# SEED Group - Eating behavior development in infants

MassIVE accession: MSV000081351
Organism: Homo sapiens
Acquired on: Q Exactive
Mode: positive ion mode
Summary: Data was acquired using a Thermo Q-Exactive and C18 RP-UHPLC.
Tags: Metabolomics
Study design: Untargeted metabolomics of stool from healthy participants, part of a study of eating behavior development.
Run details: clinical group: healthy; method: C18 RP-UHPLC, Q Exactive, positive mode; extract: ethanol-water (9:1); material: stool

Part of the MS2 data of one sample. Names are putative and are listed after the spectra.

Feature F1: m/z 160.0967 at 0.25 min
160.097 36 precursor
142.086 3
131.974 3
127.037 7
116.047 15
114.091 4 C6H12NO+ (loss of CH2O2)
114.055 3
113.964 6
113.071 4
102.063 2
101.060 100 C5H9O2+ (loss of C2H5NO)
96.081 8
90.977 12
83.049 13 C5H7O+ (loss of C2H7NO2)
70.065 4 C4H8N+ (loss of C3H6O3)
60.081 62 C3H10N+
59.050 4 C3H7O+
55.055 23 C4H7+
Feature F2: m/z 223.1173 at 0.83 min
218.995 10
201.007 24
200.985 11
200.971 9
200.077 10
199.997 36
195.149 7
195.123 8 C8H19O5+ (loss of CO)
194.991 6
182.996 9
181.133 9
177.956 10
176.981 40
155.975 17
138.055 6
136.112 5
133.086 17
116.963 6
89.060 60 C4H9O2+
84.960 9
73.029 100 C3H5O2+
56.965 5
Feature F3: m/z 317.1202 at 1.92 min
317.120 100 precursor
314.881 1
294.919 1
293.896 1
276.953 6
259.115 4 C10H20NaO6+ (loss of C2H2O2)
232.928 2
231.084 16 C8H16NaO6+ (loss of C4H6O2)
217.104 5 C8H18NaO5+
216.123 2
204.933 5
187.057 1 C6H12NaO5+
186.924 1
175.096 1 C8H15O4+
173.129 1
166.963 2
102.091 5
87.044 10 C4H7O2+
84.960 4
84.081 1
81.070 8 C6H9+
79.054 2 C6H7+
Feature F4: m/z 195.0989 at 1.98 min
195.099 34 precursor
191.941 7
168.102 12
152.070 5
150.128 7
150.091 9
149.961 4
149.012 7
136.112 7
136.076 11
136.047 7
135.044 36
133.086 20
113.964 5
107.070 4 C4H11O3+ (loss of C5H5Na)
98.060 18
89.060 100 C4H9O2+
86.096 6
84.960 12
70.065 9
58.066 12
56.965 4
Feature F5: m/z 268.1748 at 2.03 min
268.176 11 precursor
258.937 2
251.148 13 C11H23O6+ (loss of NH3)
244.935 8
242.923 3
239.150 5 C10H23O6+ (loss of CH3N)
177.112 19 C8H17O4+ (loss of C3H9NO2)
175.096 29 C8H15O4+ (loss of C3H11NO2)
165.113 8 C7H17O4+
163.096 4 C7H15O4+
133.086 35
131.070 62 C6H11O3+
117.055 4 C5H9O3+
103.075 15 C5H11O2+
89.060 100 C4H9O2+
87.044 75 C4H7O2+
84.960 5
73.029 12 C3H5O2+
59.050 14 C3H7O+

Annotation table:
F1 (160.0967): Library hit: C2:0 N-Acyl 5-aminovaleric acid; C7H13NO3; [M+H]+; CC(=O)NCCCCC(=O)O. Stereochemistry is not determined. Belongs to Fatty Acyls.
F2 (223.1173): Likely formula C9H18O6 ([M+H]+, ion C9H19O6+). Likely class: Carboxylic acids and derivatives.
Structure candidates for C9H18O6 [M+H]+, most likely first: 2-[2-[2-(2-hydroxyethoxy)ethoxy]ethoxy]ethyl formate, O=COCCOCCOCCOCCO (0.47); not listed (0.53)
F3 (317.1202): Likely formula C12H22O8 ([M+Na]+, ion C12H22NaO8+). Likely class: Carboxylic acids and derivatives.
F4 (195.0989): Ion formula C9H16NaO3+; adduct and structure open. This ion alone may not settle the call.
F5 (268.1748): Likely formula C11H22O6 ([M+NH4]+, ion C11H26NO6+).
Structure candidates for C11H22O6 [M+NH4]+, most likely first: COCCOCCOCCOCCOCC=O (0.22); methyl 3-[2-[2-(2-methoxyethoxy)ethoxy]ethoxy]propanoate, COCCOCCOCCOCCC(=O)OC (0.14); not listed (0.64)
